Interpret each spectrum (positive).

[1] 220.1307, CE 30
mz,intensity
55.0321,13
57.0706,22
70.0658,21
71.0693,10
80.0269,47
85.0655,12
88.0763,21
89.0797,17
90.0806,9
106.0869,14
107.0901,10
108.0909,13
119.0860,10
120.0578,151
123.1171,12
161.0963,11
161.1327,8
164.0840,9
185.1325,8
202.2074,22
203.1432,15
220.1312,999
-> Ion formula C11H19NNaO2+; adduct and structure open. This ion alone may not settle the call. Estimated probability 0.98.
Annotated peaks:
57.0706 C4H9+
70.0658 C4H8N+
80.0269 C5H4O+•
85.0655 C5H9O+
88.0763 C4H10NO+
106.0869 C4H12NO2+
119.0860 C9H11+
120.0578 C8H8O+•
123.1171 C9H15+ (loss of C2H4NNaO2)
161.0963 C11H13O+ (loss of H6NNaO)
220.1312 precursor

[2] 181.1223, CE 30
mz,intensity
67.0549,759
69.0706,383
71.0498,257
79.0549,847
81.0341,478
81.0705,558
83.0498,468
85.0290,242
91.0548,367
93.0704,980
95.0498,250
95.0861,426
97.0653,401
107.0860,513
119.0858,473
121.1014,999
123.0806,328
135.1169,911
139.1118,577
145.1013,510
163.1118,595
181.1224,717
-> Ion formula C11H17O2+; adduct and structure open. Estimated probability 1.00.
Annotated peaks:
67.0549 C5H7+
69.0706 C5H9+
71.0498 C4H7O+
79.0549 C6H7+
81.0341 C5H5O+
81.0705 C6H9+
83.0498 C5H7O+ (loss of C6H10O)
85.0290 C4H5O2+ (loss of C7H12)
91.0548 C7H7+ (loss of C4H10O2)
93.0704 C7H9+ (loss of C4H8O2)
95.0498 C6H7O+ (loss of C5H10O)
95.0861 C7H11+ (loss of C4H6O2)
97.0653 C6H9O+ (loss of C5H8O)
107.0860 C8H11+ (loss of C3H6O2)
119.0858 C9H11+ (loss of C2H6O2)
121.1014 C9H13+ (loss of C2H4O2)
123.0806 C8H11O+ (loss of C3H6O)
135.1169 C10H15+ (loss of CH2O2)
139.1118 C9H15O+ (loss of C2H2O)
145.1013 C11H13+ (loss of 2 H2O)
163.1118 C11H15O+ (loss of H2O)
181.1224 precursor

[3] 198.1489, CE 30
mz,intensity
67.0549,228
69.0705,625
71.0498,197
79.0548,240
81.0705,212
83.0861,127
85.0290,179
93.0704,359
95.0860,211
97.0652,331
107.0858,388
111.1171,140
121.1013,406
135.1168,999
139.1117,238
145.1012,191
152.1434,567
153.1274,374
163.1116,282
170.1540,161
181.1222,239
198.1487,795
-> Ion formula C11H20NO2+; adduct and structure open. Estimated probability 1.00.
Annotated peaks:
67.0549 C5H7+
69.0705 C5H9+
71.0498 C4H7O+
79.0548 C6H7+
81.0705 C6H9+
83.0861 C6H11+
85.0290 C4H5O2+
93.0704 C7H9+
95.0860 C7H11+
97.0652 C6H9O+
107.0858 C8H11+ (loss of C3H9NO2)
111.1171 C8H15+ (loss of C3H5NO2)
121.1013 C9H13+ (loss of C2H7NO2)
135.1168 C10H15+ (loss of CH5NO2)
139.1117 C9H15O+ (loss of C2H5NO)
145.1012 C11H13+ (loss of 2 H2O + NH3)
152.1434 C10H18N+ (loss of CH2O2)
153.1274 C10H17O+ (loss of CH3NO)
163.1116 C11H15O+ (loss of H2O + NH3)
170.1540 C10H20NO+ (loss of CO)
181.1222 C11H17O2+ (loss of NH3)
198.1487 precursor

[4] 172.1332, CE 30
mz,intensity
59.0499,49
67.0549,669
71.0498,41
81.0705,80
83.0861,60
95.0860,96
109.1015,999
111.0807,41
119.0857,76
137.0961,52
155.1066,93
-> Ion formula C9H18NO2+; adduct and structure open. Estimated probability 1.00.
Annotated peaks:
59.0499 C3H7O+
67.0549 C5H7+
71.0498 C4H7O+
81.0705 C6H9+ (loss of C3H9NO2)
83.0861 C6H11+ (loss of C3H7NO2)
95.0860 C7H11+ (loss of C2H7NO2)
109.1015 C8H13+ (loss of CH5NO2)
111.0807 C7H11O+ (loss of C2H7NO)
119.0857 C9H11+ (loss of 2 H2O + NH3)
137.0961 C9H13O+ (loss of H2O + NH3)
155.1066 C9H15O2+ (loss of NH3)

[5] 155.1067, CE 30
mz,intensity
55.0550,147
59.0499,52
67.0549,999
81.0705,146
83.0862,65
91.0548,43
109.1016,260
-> Ion formula C9H15O2+; adduct and structure open. Estimated probability 1.00.
Annotated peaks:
55.0550 C4H7+
59.0499 C3H7O+ (loss of C6H8O)
67.0549 C5H7+ (loss of C4H8O2)
81.0705 C6H9+ (loss of C3H6O2)
83.0862 C6H11+ (loss of C3H4O2)
91.0548 C7H7+ (loss of C2H8O2)
109.1016 C8H13+ (loss of CH2O2)

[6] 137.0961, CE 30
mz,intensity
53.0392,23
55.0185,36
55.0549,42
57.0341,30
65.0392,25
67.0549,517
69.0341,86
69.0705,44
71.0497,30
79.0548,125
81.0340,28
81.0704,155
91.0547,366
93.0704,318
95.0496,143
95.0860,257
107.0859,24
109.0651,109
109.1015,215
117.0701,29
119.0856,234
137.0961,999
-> Ion formula C9H13O+; adduct and structure open. Estimated probability 1.00.
Annotated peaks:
53.0392 C4H5+ (loss of C5H8O)
55.0185 C3H3O+ (loss of C6H10)
55.0549 C4H7+ (loss of C5H6O)
57.0341 C3H5O+ (loss of C6H8)
65.0392 C5H5+ (loss of C4H8O)
67.0549 C5H7+ (loss of C4H6O)
69.0341 C4H5O+ (loss of C5H8)
69.0705 C5H9+ (loss of C4H4O)
71.0497 C4H7O+ (loss of C5H6)
79.0548 C6H7+ (loss of C3H6O)
81.0340 C5H5O+ (loss of C4H8)
81.0704 C6H9+ (loss of C3H4O)
91.0547 C7H7+ (loss of C2H6O)
93.0704 C7H9+ (loss of C2H4O)
95.0496 C6H7O+ (loss of C3H6)
95.0860 C7H11+ (loss of C2H2O)
107.0859 C8H11+ (loss of CH2O)
109.0651 C7H9O+ (loss of C2H4)
109.1015 C8H13+ (loss of CO)
119.0856 C9H11+ (loss of H2O)
137.0961 precursor

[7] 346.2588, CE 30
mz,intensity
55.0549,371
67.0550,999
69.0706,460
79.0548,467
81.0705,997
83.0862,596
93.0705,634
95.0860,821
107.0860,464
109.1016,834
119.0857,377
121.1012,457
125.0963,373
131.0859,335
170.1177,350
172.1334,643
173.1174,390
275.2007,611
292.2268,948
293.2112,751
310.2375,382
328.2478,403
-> Ion formula C18H36NO5+; adduct and structure open. Estimated probability 1.00.
Annotated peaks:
55.0549 C4H7+
67.0550 C5H7+
69.0706 C5H9+
79.0548 C6H7+
81.0705 C6H9+
83.0862 C6H11+
93.0705 C7H9+
95.0860 C7H11+
107.0860 C8H11+
109.1016 C8H13+
119.0857 C9H11+
121.1012 C9H13+
125.0963 C8H13O+
131.0859 C10H11+
170.1177 C9H16NO2+
172.1334 C9H18NO2+
173.1174 C9H17O3+
275.2007 C18H27O2+ (loss of H9NO3)
293.2112 C18H29O3+ (loss of 2 H2O + NH3)

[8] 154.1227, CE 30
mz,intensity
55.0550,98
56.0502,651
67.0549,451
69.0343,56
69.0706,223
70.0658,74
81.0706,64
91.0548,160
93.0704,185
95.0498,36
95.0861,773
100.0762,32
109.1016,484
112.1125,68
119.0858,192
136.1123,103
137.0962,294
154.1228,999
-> Ion formula C9H16NO+; adduct and structure open. Estimated probability 1.00.
Possible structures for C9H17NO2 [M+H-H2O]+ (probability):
gabapentin, NCC1(CC(=O)O)CCCCC1, p=21%
9-iminononanoic acid, N=CCCCCCCCC(=O)O, p=4%
not listed, p=75%
Annotated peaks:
55.0550 C4H7+ (loss of C5H9NO)
56.0502 C3H6N+ (loss of C6H10O)
67.0549 C5H7+ (loss of C4H9NO)
69.0343 C4H5O+ (loss of C5H11N)
69.0706 C5H9+ (loss of C4H7NO)
70.0658 C4H8N+ (loss of C5H8O)
81.0706 C6H9+ (loss of C3H7NO)
91.0548 C7H7+ (loss of C2H9NO)
93.0704 C7H9+ (loss of C2H7NO)
95.0498 C6H7O+ (loss of C3H9N)
95.0861 C7H11+ (loss of C2H5NO)
100.0762 C5H10NO+ (loss of C4H6)
109.1016 C8H13+ (loss of CH3NO)
112.1125 C7H14N+ (loss of C2H2O)
119.0858 C9H11+ (loss of H2O + NH3)
136.1123 C9H14N+ (loss of H2O)
137.0962 C9H13O+ (loss of NH3)
154.1228 precursor

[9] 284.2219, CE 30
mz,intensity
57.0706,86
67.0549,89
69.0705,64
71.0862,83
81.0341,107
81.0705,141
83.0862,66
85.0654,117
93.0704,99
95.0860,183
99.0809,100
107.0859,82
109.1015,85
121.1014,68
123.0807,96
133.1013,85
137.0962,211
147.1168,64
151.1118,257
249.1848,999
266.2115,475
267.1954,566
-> Ion formula C16H30NO3+; adduct and structure open. Estimated probability 1.00.
Annotated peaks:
57.0706 C4H9+
67.0549 C5H7+
69.0705 C5H9+
71.0862 C5H11+
81.0341 C5H5O+
81.0705 C6H9+
83.0862 C6H11+
85.0654 C5H9O+
93.0704 C7H9+
95.0860 C7H11+
99.0809 C6H11O+
107.0859 C8H11+
109.1015 C8H13+
121.1014 C9H13+
123.0807 C8H11O+
133.1013 C10H13+
137.0962 C9H13O+
147.1168 C11H15+
151.1118 C10H15O+
249.1848 C16H25O2+ (loss of H2O + NH3)
266.2115 C16H28NO2+ (loss of H2O)
267.1954 C16H27O3+ (loss of NH3)

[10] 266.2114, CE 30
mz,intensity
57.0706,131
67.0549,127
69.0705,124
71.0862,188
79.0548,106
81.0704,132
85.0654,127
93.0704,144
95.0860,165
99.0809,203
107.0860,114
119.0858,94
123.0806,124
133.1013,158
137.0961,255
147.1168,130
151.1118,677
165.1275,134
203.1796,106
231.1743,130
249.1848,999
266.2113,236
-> Ion formula C16H28NO2+; adduct and structure open. Estimated probability 0.95.
Annotated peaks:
57.0706 C4H9+
67.0549 C5H7+
69.0705 C5H9+
71.0862 C5H11+
79.0548 C6H7+
81.0704 C6H9+
85.0654 C5H9O+
93.0704 C7H9+
95.0860 C7H11+
99.0809 C6H11O+
107.0860 C8H11+
119.0858 C9H11+
123.0806 C8H11O+
133.1013 C10H13+
137.0961 C9H13O+
147.1168 C11H15+
151.1118 C10H15O+
165.1275 C11H17O+
203.1796 C15H23+ (loss of CH5NO2)
231.1743 C16H23O+ (loss of H2O + NH3)
249.1848 C16H25O2+ (loss of NH3)
266.2113 precursor

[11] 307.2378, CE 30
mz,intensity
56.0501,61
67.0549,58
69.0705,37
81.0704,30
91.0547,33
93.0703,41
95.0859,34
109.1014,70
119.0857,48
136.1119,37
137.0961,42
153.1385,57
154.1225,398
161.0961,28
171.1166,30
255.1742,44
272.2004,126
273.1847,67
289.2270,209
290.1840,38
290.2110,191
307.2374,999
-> Ion formula C18H31N2O2+; adduct and structure open. Estimated probability 0.99.
Annotated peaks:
56.0501 C3H6N+
67.0549 C5H7+
69.0705 C5H9+
81.0704 C6H9+
91.0547 C7H7+
93.0703 C7H9+
95.0859 C7H11+
109.1014 C8H13+
119.0857 C9H11+
136.1119 C9H14N+
137.0961 C9H13O+
153.1385 C9H17N2+
154.1225 C9H16NO+
161.0961 C11H13O+
307.2374 precursor

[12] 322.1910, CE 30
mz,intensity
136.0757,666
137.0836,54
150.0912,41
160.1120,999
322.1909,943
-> Ion formula C20H24N3O+; adduct and structure open. Estimated probability 1.00.
Annotated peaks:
136.0757 C8H10NO+
150.0912 C9H12NO+
160.1120 C11H14N+
322.1909 precursor

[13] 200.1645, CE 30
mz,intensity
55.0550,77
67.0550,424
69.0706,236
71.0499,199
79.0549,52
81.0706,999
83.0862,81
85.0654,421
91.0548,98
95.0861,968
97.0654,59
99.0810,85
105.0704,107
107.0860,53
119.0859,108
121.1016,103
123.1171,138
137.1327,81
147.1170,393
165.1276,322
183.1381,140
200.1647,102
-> Ion formula C11H22NO2+; adduct and structure open. Estimated probability 0.96.
Annotated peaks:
55.0550 C4H7+
67.0550 C5H7+
69.0706 C5H9+
71.0499 C4H7O+
79.0549 C6H7+
81.0706 C6H9+
83.0862 C6H11+
85.0654 C5H9O+
91.0548 C7H7+
95.0861 C7H11+
97.0654 C6H9O+
99.0810 C6H11O+
105.0704 C8H9+ (loss of C3H13NO2)
107.0860 C8H11+ (loss of C3H11NO2)
119.0859 C9H11+ (loss of C2H11NO2)
121.1016 C9H13+ (loss of C2H9NO2)
123.1171 C9H15+ (loss of C2H7NO2)
137.1327 C10H17+ (loss of CH5NO2)
147.1170 C11H15+ (loss of 2 H2O + NH3)
165.1276 C11H17O+ (loss of H2O + NH3)
183.1381 C11H19O2+ (loss of NH3)
200.1647 precursor

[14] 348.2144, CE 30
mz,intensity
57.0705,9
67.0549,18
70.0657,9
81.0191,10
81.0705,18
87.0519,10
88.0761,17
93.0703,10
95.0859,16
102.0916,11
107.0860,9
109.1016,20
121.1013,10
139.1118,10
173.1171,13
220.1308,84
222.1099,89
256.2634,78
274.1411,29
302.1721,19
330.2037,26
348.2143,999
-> Ion formula C18H31NNaO4+; adduct and structure open. This ion alone may not settle the call. Estimated probability 0.98.
Annotated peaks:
57.0705 C4H9+
67.0549 C5H7+
70.0657 C4H8N+
81.0191 CH5O4+
81.0705 C6H9+
88.0761 C4H10NO+
93.0703 C7H9+
95.0859 C7H11+
102.0916 C5H12NO+
107.0860 C8H11+
109.1016 C8H13+
121.1013 C9H13+
139.1118 C9H15O+
173.1171 C9H17O3+
220.1308 C11H19NNaO2+
222.1099 C10H17NNaO3+
348.2143 precursor

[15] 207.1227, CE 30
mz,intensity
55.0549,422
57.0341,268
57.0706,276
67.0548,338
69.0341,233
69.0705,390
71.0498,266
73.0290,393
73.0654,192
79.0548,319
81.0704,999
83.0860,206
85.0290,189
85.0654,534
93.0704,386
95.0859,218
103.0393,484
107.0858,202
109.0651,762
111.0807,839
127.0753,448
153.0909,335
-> Ion formula C9H19O5+; adduct and structure open. Estimated probability 1.00.
Annotated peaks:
55.0549 C4H7+
57.0341 C3H5O+
57.0706 C4H9+
67.0548 C5H7+
69.0341 C4H5O+
69.0705 C5H9+
71.0498 C4H7O+
73.0290 C3H5O2+
73.0654 C4H9O+
79.0548 C6H7+
81.0704 C6H9+
83.0860 C6H11+
85.0290 C4H5O2+
85.0654 C5H9O+
93.0704 C7H9+
95.0859 C7H11+
103.0393 C4H7O3+
107.0858 C8H11+
109.0651 C7H9O+ (loss of C2H10O4)
111.0807 C7H11O+ (loss of C2H8O4)
127.0753 C7H11O2+ (loss of C2H8O3)
153.0909 C9H13O2+ (loss of 3 H2O)

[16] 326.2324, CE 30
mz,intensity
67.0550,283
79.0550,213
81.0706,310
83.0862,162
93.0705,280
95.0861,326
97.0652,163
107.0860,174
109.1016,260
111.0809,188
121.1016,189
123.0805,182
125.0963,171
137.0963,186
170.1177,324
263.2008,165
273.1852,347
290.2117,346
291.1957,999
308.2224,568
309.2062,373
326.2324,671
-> Ion formula C18H32NO4+; adduct and structure open. Estimated probability 1.00.
Annotated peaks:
67.0550 C5H7+
79.0550 C6H7+
81.0706 C6H9+
83.0862 C6H11+
93.0705 C7H9+
95.0861 C7H11+
97.0652 C6H9O+
107.0860 C8H11+
109.1016 C8H13+
111.0809 C7H11O+
121.1016 C9H13+
123.0805 C8H11O+
125.0963 C8H13O+
137.0963 C9H13O+
170.1177 C9H16NO2+
263.2008 C17H27O2+ (loss of CH5NO2)
273.1852 C18H25O2+ (loss of 2 H2O + NH3)
290.2117 C18H28NO2+ (loss of 2 H2O)
291.1957 C18H27O3+ (loss of H2O + NH3)
308.2224 C18H30NO3+ (loss of H2O)
309.2062 C18H29O4+ (loss of NH3)
326.2324 precursor

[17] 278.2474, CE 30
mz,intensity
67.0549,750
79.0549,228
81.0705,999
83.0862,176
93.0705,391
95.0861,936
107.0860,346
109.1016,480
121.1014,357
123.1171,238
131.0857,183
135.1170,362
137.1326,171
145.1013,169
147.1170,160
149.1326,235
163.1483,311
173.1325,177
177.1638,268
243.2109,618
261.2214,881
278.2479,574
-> Ion formula C18H32NO+; adduct and structure open. Estimated probability 0.96.
Annotated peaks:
67.0549 C5H7+
79.0549 C6H7+
81.0705 C6H9+
83.0862 C6H11+
93.0705 C7H9+
95.0861 C7H11+
107.0860 C8H11+
109.1016 C8H13+
121.1014 C9H13+
123.1171 C9H15+
131.0857 C10H11+
135.1170 C10H15+
137.1326 C10H17+
145.1013 C11H13+
147.1170 C11H15+
149.1326 C11H17+
163.1483 C12H19+
177.1638 C13H21+
243.2109 C18H27+ (loss of H2O + NH3)
261.2214 C18H29O+ (loss of NH3)
278.2479 precursor

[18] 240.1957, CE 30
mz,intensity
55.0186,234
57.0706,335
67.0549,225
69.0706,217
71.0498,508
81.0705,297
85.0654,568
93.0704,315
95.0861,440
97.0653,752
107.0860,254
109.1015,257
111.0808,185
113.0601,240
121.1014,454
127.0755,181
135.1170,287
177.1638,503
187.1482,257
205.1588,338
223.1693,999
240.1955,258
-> Ion formula C14H26NO2+; adduct and structure open. Estimated probability 0.99.
Annotated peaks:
55.0186 C3H3O+
57.0706 C4H9+
67.0549 C5H7+
69.0706 C5H9+
71.0498 C4H7O+
81.0705 C6H9+
85.0654 C5H9O+
93.0704 C7H9+
95.0861 C7H11+
97.0653 C6H9O+
107.0860 C8H11+
109.1015 C8H13+
111.0808 C7H11O+
113.0601 C6H9O2+
121.1014 C9H13+
127.0755 C7H11O2+
135.1170 C10H15+
177.1638 C13H21+ (loss of CH5NO2)
187.1482 C14H19+ (loss of 2 H2O + NH3)
205.1588 C14H21O+ (loss of H2O + NH3)
223.1693 C14H23O2+ (loss of NH3)
240.1955 precursor

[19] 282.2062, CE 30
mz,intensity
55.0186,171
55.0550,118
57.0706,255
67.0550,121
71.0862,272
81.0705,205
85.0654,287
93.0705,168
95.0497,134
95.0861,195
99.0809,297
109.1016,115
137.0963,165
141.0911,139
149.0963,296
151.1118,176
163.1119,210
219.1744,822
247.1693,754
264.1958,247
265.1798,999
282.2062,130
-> Ion formula C16H28NO3+; adduct and structure open. Estimated probability 0.99.
Annotated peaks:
55.0186 C3H3O+
55.0550 C4H7+
57.0706 C4H9+
67.0550 C5H7+
71.0862 C5H11+
81.0705 C6H9+
85.0654 C5H9O+
93.0705 C7H9+
95.0497 C6H7O+
95.0861 C7H11+
99.0809 C6H11O+
109.1016 C8H13+
137.0963 C9H13O+
141.0911 C8H13O2+
149.0963 C10H13O+
151.1118 C10H15O+
163.1119 C11H15O+
219.1744 C15H23O+ (loss of CH5NO2)
247.1693 C16H23O2+ (loss of H2O + NH3)
264.1958 C16H26NO2+ (loss of H2O)
265.1798 C16H25O3+ (loss of NH3)
282.2062 precursor

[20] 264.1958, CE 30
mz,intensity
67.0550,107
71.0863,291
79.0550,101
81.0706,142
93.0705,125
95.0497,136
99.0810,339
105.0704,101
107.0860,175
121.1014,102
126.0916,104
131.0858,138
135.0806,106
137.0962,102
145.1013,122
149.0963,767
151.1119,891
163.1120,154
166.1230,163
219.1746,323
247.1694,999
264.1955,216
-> Ion formula C16H26NO2+; adduct and structure open. Estimated probability 0.98. Co-elutes with scan 19, which gives this ion as a fragment: possibly formed in the source.
Annotated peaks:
67.0550 C5H7+
71.0863 C5H11+
79.0550 C6H7+
81.0706 C6H9+
93.0705 C7H9+
95.0497 C6H7O+
99.0810 C6H11O+
105.0704 C8H9+
107.0860 C8H11+
121.1014 C9H13+
126.0916 C7H12NO+
131.0858 C10H11+
135.0806 C9H11O+
137.0962 C9H13O+
145.1013 C11H13+
149.0963 C10H13O+
151.1119 C10H15O+
163.1120 C11H15O+
166.1230 C10H16NO+ (loss of C6H10O)
219.1746 C15H23O+ (loss of CH3NO)
247.1694 C16H23O2+ (loss of NH3)
264.1955 precursor
